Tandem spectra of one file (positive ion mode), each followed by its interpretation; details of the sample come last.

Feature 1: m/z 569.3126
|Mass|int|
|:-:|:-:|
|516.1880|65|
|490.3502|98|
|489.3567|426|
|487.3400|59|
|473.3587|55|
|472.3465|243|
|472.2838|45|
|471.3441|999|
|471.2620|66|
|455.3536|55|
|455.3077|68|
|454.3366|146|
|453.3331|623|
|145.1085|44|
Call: C28H50NaO8S+; most likely C28H50O8S as [M+Na]+. No structure assigned. Class: Steroids and steroid derivatives. Elutes at 5.2 min.
Peak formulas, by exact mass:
m/z 453.3331 C25H50NaO3S+
m/z 471.3441 C28H48NaO4+ (loss of H2O4S)
m/z 473.3587 C28H50NaO4+ (loss of O4S)
m/z 487.3400 C28H48NaO5+ (loss of H2O3S)
m/z 489.3567 C28H50NaO5+ (loss of SO3)

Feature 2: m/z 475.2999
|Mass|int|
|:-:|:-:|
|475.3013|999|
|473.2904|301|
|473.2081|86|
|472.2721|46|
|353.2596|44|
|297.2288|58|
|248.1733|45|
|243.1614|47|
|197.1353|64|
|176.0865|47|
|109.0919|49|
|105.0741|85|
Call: Unassigned. Elutes at 5.2 min.

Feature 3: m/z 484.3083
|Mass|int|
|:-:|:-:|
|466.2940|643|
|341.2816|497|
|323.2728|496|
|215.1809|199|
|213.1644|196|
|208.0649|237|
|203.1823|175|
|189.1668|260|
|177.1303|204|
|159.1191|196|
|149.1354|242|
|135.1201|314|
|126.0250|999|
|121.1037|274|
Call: Level 2: Taurolithocholic acid | C26H45NO5S | [M+H]+ | C1C(O)CCC2(C)C1CCC1C2CCC2(C)C(C(C)CCC(=O)NCCS(=O)(=O)O)CCC12 Ambiguous: CC(CCC(=O)NCCS(=O)(=O)O)C1CCC2C3CCC4CCCCC4(C)C3CC(O)C12C fits too. Compound class: Lipids and lipid-like molecules / Steroids and steroid derivatives. Elutes at 5.3 min.
Peak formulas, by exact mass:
m/z 159.1191 C9H19S+
m/z 177.1303 C9H21OS+
m/z 189.1668 C11H25S+
m/z 203.1823 C12H27S+
m/z 208.0649 C7H14NO4S+
m/z 213.1644 C16H21+
m/z 323.2728 C24H35+
m/z 341.2816 C24H37O+
m/z 466.2940 C26H44NO4S+ (loss of H2O)

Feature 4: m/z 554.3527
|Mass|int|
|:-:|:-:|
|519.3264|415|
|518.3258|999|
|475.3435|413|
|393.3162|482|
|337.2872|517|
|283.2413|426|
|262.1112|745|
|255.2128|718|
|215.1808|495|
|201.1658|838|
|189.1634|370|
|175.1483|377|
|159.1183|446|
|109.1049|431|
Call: The ion is C30H52NO6S+. Class: Steroids and steroid derivatives. Elutes at 5.5 min.
Peak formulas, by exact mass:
m/z 175.1483 C13H19+
m/z 189.1634 C14H21+
m/z 201.1658 C12H25S+
m/z 262.1112 C11H20NO4S+
m/z 283.2413 C21H31+
m/z 337.2872 C25H37+
m/z 518.3258 C30H48NO4S+ (loss of 2 H2O)

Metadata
Source given for the study: animalia
Acquired on: maXis
Preparation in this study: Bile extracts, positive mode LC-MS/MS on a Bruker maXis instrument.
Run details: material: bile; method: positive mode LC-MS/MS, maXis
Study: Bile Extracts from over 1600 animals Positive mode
Keywords: Bile Acids, Animals, Bile Salts
